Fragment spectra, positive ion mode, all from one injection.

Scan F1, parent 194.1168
large (> 30 %): m/z 194.117 [precursor],135.044 [C8H7O2+]
medium (5–30 %): m/z 122.094,107.048 [C7H7O+],59.071
small (≤ 5 %): m/z 91.054
Interpretation: Composition C11H16NO2+; not identified further. Confidence 1.00.

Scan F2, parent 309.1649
large (> 30 %): m/z 273.139,225.121,128.071 [C6H10NO2+],84.081 [C5H10N+]
medium (5–30 %): m/z 209.125,180.102 [C10H14NO2+],164.105,156.103,133.099,130.086 [C6H12NO2+],119.081,111.042,110.060 [C6H8NO+],96.043 [C5H6NO+],83.086,81.033 [C5H5O+],80.048,45.046
Interpretation: Tentative: fructosyl-lysine (C12H24N2O7, [M+H]+), NC(CCCCNCC(=O)C(O)C(O)C(O)CO)C(=O)O, or a close isomer. Compound class: Organic acids and derivatives / Carboxylic acids and derivatives. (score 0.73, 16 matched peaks).

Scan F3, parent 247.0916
large (> 30 %): m/z 160.060 [C6H10NO4+],132.065 [C5H10NO3+],114.055 [C5H8NO2+]
medium (5–30 %): m/z 188.075,116.070 [C5H10NO2+],102.055 [C4H8NO2+],88.040 [C3H6NO2+],86.059 [C4H8NO+],74.060 [C3H8NO+],59.050
small (≤ 5 %): m/z 160.148,143.081,124.083,70.066,56.049
Interpretation: Composition C9H15N2O6+; not identified further. Class: Carboxylic acids and derivatives. Confidence 1.00.
Candidates, with the chance of each: 17% O=C(O)CN(CO)CCN(CC(=O)O)CC(=O)O as [M+H-H2O]+ | 6% C=[N+](CCN(CC(=O)O)CC(=O)O)CC(=O)O as [M]+ | 77% none of these

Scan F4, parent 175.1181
large (> 30 %): m/z 116.070 [C5H10NO2+ from *CCCC(N)C(=O)O],70.065 [C4H8N+],60.056
medium (5–30 %): m/z 175.115,145.100,130.098 [C5H12N3O+],104.115,98.983,72.079,71.049 [C4H7O+]
small (≤ 5 %): m/z 117.068,84.080,56.049
Interpretation: Putatively Arginine (C6H14N4O2, [M+H]+): N=C(N)NCCCC(N)C(=O)O. (Organic acids and derivatives > Carboxylic acids and derivatives). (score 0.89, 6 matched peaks).

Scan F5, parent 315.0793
large (> 30 %): m/z 315.079 [precursor]
medium (5–30 %): m/z 257.072 [C8H14N2NaO6+],182.041 [C6H9NNaO4+],138.054 [C7H8NO2+]
small (≤ 5 %): m/z 256.049,239.059,229.835,225.082,211.066,207.169,183.042,181.095 [C7H14N2NaO2+],163.082,156.025,136.037 [C5H7NNaO2+],119.079,95.068,72.080 [C4H10N+]
Interpretation: [M+Na]+ of C10H16N2O8: EDTA, O=C(O)CN(CCN(CC(=O)O)CC(=O)O)CC(=O)O. Class: Carboxylic acids and derivatives. Confidence 0.92.
Candidates for C10H16N2O8 [M+Na]+, with the chance of each: 92% EDTA, O=C(O)CN(CCN(CC(=O)O)CC(=O)O)CC(=O)O | 8% none of these

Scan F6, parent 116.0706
large (> 30 %): m/z 70.065 [C4H8N+]
medium (5–30 %): m/z 69.996,55.934,45.034 [C2H5O+]
Interpretation: C5H10NO2+; most likely C5H9NO2 as [M+H]+. No structure assigned. Class: Carboxylic acids and derivatives. Confidence 0.98.
Candidates for C5H9NO2 [M+H]+, with the chance of each: 36% Proline, O=C(O)C1CCCN1 | 3% Allylglycine, C=CCC(N)C(=O)O | 61% none of these

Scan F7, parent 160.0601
large (> 30 %): m/z 86.060 [C4H8NO+],74.060 [C3H8NO+],60.045 [C2H6NO+],56.050 [C3H6N+]
medium (5–30 %): m/z 160.058 [precursor],132.066 [C5H10NO3+],114.053,102.056,101.046,88.040 [C3H6NO2+],45.034 [C2H5O+],42.034 [C2H4N+]
small (≤ 5 %): m/z 145.099,86.971,68.051
Interpretation: Composition C6H10NO4+; not identified further. Class: Carboxylic acids and derivatives. Confidence 0.99.

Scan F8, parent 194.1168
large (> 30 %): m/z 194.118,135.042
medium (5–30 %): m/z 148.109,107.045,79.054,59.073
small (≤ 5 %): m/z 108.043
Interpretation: Unassigned.

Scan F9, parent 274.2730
large (> 30 %): m/z 274.273 [precursor]
medium (5–30 %): m/z 193.123,106.087 [C4H12NO2+],88.076 [C4H10NO+],41.039 [C3H5+]
small (≤ 5 %): m/z 256.218,71.085 [C5H11+]
Interpretation: Composition C16H36NO2+; not identified further. Confidence 1.00.
Candidates, with the chance of each: 30% Palmitic acid, CCCCCCCCCCCCCCCC(=O)O as [M+NH4]+ | 25% Lauryldiethanolamine, CCCCCCCCCCCCN(CCO)CCO as [M+H]+ | 45% none of these

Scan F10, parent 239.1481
large (> 30 %): m/z 89.060 [C4H9O2+],45.034 [C2H5O+]
medium (5–30 %): m/z 111.079 [C7H11O+],85.065 [C5H9O+]
small (≤ 5 %): m/z 153.126,119.082,73.064
Interpretation: C10H23O6+; most likely C10H22O6 as [M+H]+. No structure assigned. Class: Organooxygen compounds. Confidence 0.91.
Candidates for C10H22O6 [M+H]+, with the chance of each: 30% pentaethylene glycol, OCCOCCOCCOCCOCCO | 70% none of these

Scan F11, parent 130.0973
large (> 30 %): m/z 71.049 [C4H7O+],70.064 [C4H8N+],60.056,57.072,43.055 [C3H7+],41.039 [C3H5+]
medium (5–30 %): m/z 84.081,74.097 [C4H12N+],53.947,43.029
small (≤ 5 %): m/z 130.101,61.025
Interpretation: C5H12N3O+; most likely C5H11N3O as [M+H]+. No structure assigned. Confidence 0.92.
Candidates, with the chance of each: 34% 4-guanidinobutanal, N=C(N)NCCCC=O as [M+H]+ | 11% 1-(diaminomethylidene)pyrrolidin-1-ium-2-ol, NC(N)=[N+]1CCCC1O as [M+H]+ | 55% none of these

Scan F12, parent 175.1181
large (> 30 %): m/z 70.065 [C4H8N+]
medium (5–30 %): m/z 130.098,116.070 [C5H10NO2+ from *CCCC(N)C(=O)O],60.056
small (≤ 5 %): m/z 112.086,98.058,88.076 [C4H10NO+],72.080 [C4H10N+],62.927
Interpretation: C6H14N4O2, seen as [M+H]+. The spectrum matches Arginine, N=C(N)NCCCC(N)C(=O)O (MSI level 2). (Organic acids and derivatives > Carboxylic acids and derivatives). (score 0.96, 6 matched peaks).

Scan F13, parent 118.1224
large (> 30 %): m/z 59.073,58.066 [C3H8N+]
medium (5–30 %): m/z 118.122 [precursor],100.112 [C6H14N+],72.080 [C4H10N+],45.034 [C2H5O+],44.050 [C2H6N+]
small (≤ 5 %): m/z 74.096,46.066
Interpretation: Composition C6H16NO+; not identified further. Class: Organonitrogen compounds. Confidence 1.00.

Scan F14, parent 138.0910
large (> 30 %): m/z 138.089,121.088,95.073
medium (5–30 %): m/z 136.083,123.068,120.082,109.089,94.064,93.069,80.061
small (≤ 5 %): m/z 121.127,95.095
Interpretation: Unassigned.

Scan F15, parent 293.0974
large (> 30 %): m/z 160.060 [C6H10NO4+ from *CCN(CC(=O)O)CC(=O)O],132.065 [C5H10NO3+]
medium (5–30 %): m/z 114.055 [C5H8NO2+],88.039 [C3H6NO2+],86.060 [C4H8NO+]
small (≤ 5 %): m/z 161.063,102.053,74.060 [C3H8NO+],60.044 [C2H6NO+],59.070,56.051,45.034
Interpretation: Level 2: EDTA | C10H16N2O8 | [M+H]+ | O=C(O)CN(CCN(CC(=O)O)CC(=O)O)CC(=O)O. Compound class: Carboxylic acids and derivatives. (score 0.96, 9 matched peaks).

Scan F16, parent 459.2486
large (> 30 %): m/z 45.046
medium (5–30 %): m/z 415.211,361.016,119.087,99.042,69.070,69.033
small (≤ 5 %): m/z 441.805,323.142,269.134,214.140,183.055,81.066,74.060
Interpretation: Unassigned.

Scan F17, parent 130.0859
large (> 30 %): m/z 84.081 [C5H10N+]
medium (5–30 %): m/z 130.084,113.104,74.097,57.070 [C4H9+],56.049 [C3H6N+],41.038 [C3H5+]
Interpretation: C6H12NO2+; most likely C6H11NO2 as [M+H]+. No structure assigned. Class: Carboxylic acids and derivatives. Confidence 0.99.
Candidates for C6H11NO2 [M+H]+, with the chance of each: 10% Pipecolic acid, O=C(O)C1CCCCN1 | 90% none of these

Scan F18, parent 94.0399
large (> 30 %): m/z 94.040 [precursor],67.030 [C3H3N2+],52.019 [C3H2N+],40.019
medium (5–30 %): m/z 54.951
Interpretation: C4H4N3+; most likely C4H3N3 as [M+H]+. No structure assigned. Confidence 0.99.
Candidates for C4H3N3 [M+H]+, with the chance of each: 8% 1H-imidazole-5-carbonitrile, N#Cc1cnc[nH]1 | 7% 2-(aminomethylidene)propanedinitrile, N#CC(C#N)=CN | 85% none of these

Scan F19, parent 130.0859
large (> 30 %): m/z 84.081 [C5H10N+]
medium (5–30 %): m/z 67.054 [C5H7+],57.070 [C4H9+],56.050 [C3H6N+],41.039 [C3H5+]
small (≤ 5 %): m/z 74.098,42.035
Interpretation: C6H12NO2+; most likely C6H11NO2 as [M+H]+. No structure assigned. Class: Carboxylic acids and derivatives. Confidence 0.98.
Candidates for C6H11NO2 [M+H]+, with the chance of each: 10% Pipecolic acid, O=C(O)C1CCCCN1 | 90% none of these

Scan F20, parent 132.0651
large (> 30 %): m/z 62.930,56.050 [C3H6N+],45.034 [C2H5O+]
medium (5–30 %): m/z 103.955,86.060 [C4H8NO+],42.034 [C2H4N+]
small (≤ 5 %): m/z 105.068,74.057
Interpretation: C5H10NO3+; most likely C5H9NO3 as [M+H]+. No structure assigned. Confidence 0.91.
Candidates for C5H9NO3 [M+H]+, with the chance of each: 16% 3-(2-hydroxyethyl)-1,3-oxazolidin-5-one, O=C1CN(CCO)CO1 | 5% 3-(2-hydroxyethyl)-1,3-oxazolidin-4-one, O=C1COCN1CCO | 79% none of these

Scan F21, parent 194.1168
large (> 30 %): m/z 135.044 [C8H7O2+],58.065 [C3H8N+]
medium (5–30 %): m/z 194.115 [precursor],148.108,79.053
small (≤ 5 %): m/z 110.101
Interpretation: C11H16NO2+; most likely C11H15NO2 as [M+H]+. No structure assigned. Confidence 0.91.
Candidates for C11H15NO2 [M+H]+, with the chance of each: 6% 1,3-Benzodioxolylbutanamine, CCC(N)Cc1ccc2c(c1)OCO2 | 4% 2-phenyl-2-(propylamino)acetic acid, CCCNC(C(=O)O)c1ccccc1 | 90% none of these

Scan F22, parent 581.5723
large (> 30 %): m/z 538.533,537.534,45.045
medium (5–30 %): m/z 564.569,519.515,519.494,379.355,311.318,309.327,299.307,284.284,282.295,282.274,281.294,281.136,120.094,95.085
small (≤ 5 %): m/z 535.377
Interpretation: Not annotated.

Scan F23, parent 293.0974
large (> 30 %): m/z 160.061 [C6H10NO4+ from *CCN(CC(=O)O)CC(=O)O],132.065 [C5H10NO3+]
medium (5–30 %): m/z 114.055 [C5H8NO2+],88.039 [C3H6NO2+],86.060 [C4H8NO+],74.060 [C3H8NO+],60.045 [C2H6NO+]
small (≤ 5 %): m/z 247.089,171.075,139.075,102.055 [C4H8NO2+],100.040,70.065,58.065,56.050 [C3H6N+]
Interpretation: [M+H]+, C10H16N2O8, O=C(O)CN(CCN(CC(=O)O)CC(=O)O)CC(=O)O, EDTA [level 2]. Class: Organic acids and derivatives > Carboxylic acids and derivatives. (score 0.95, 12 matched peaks).

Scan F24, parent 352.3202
large (> 30 %): m/z 335.294 [C22H39O2+],177.163 [C13H21+],147.116 [C11H15+],135.116 [C10H15+],123.081 [C8H11O+],121.102,119.085 [C9H11+],109.101 [C8H13+],97.101 [C7H13+],95.085 [C7H11+],81.070 [C6H9+],69.069 [C5H9+],67.055,57.070 [C4H9+]
medium (5–30 %): m/z 352.325 [precursor],247.224,123.115,73.040
Interpretation: Composition C22H42NO2+; not identified further. Confidence 0.99.

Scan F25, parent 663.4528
large (> 30 %): m/z 663.453 [precursor],607.390 [C38H56O4P+],551.327 [C34H48O4P+]
medium (5–30 %): m/z 608.393,552.328,495.264 [C30H40O4P+]
small (≤ 5 %): m/z 551.402,496.263,439.204 [C26H32O4P+],383.134,90.065,57.069
Interpretation: Level 3: C42H63O4P | [M+H]+ | Tris(2,4-di-tert-butylphenyl)phosphate or isomer | CC(C)(C)c1ccc(OP(=O)(Oc2ccc(C(C)(C)C)cc2C(C)(C)C)Oc2ccc(C(C)(C)C)cc2C(C)(C)C)c(C(C)(C)C)c1. (Organic phosphoric acids and derivatives). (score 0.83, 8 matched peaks).

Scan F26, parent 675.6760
large (> 30 %): m/z 338.341 [C22H44NO+]
medium (5–30 %): m/z 339.344,321.314 [C22H41O+]
small (≤ 5 %): m/z 303.302
Interpretation: Composition C44H87N2O2+; not identified further. Class: Fatty Acyls. Confidence 0.99.

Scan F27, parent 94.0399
large (> 30 %): m/z 94.039 [precursor],67.029 [C3H3N2+],40.018 [C2H2N+]
medium (5–30 %): m/z 77.037,67.060,52.015
small (≤ 5 %): m/z 77.058
Interpretation: C4H4N3+; most likely C4H3N3 as [M+H]+. No structure assigned. Confidence 0.98.
Candidates for C4H3N3 [M+H]+, with the chance of each: 8% 1H-imidazole-5-carbonitrile, N#Cc1cnc[nH]1 | 7% 2-(aminomethylidene)propanedinitrile, N#CC(C#N)=CN | 85% none of these

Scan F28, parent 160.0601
large (> 30 %): m/z 86.060 [C4H8NO+],60.045 [C2H6NO+],56.050 [C3H6N+]
medium (5–30 %): m/z 160.057,132.064,114.054 [C5H8NO2+],104.072,102.056 [C4H8NO2+],88.039 [C3H6NO2+],86.080,84.045,74.060 [C3H8NO+],70.066 [C4H8N+],58.029 [C2H4NO+],53.039 [C4H5+],45.034 [C2H5O+],42.035,41.039 [C3H5+]
Interpretation: Composition C6H10NO4+; not identified further. Class: Carboxylic acids and derivatives. Confidence 0.99.

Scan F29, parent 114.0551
large (> 30 %): m/z 59.015,56.050 [C3H6N+],44.050 [C2H6N+],43.020
medium (5–30 %): m/z 45.963,42.047
Interpretation: Composition C5H8NO2+; not identified further. Confidence 0.98.

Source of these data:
Sample origin: Homo sapiens
Acquired on: 6545 Q-TOF LC/MS
Study: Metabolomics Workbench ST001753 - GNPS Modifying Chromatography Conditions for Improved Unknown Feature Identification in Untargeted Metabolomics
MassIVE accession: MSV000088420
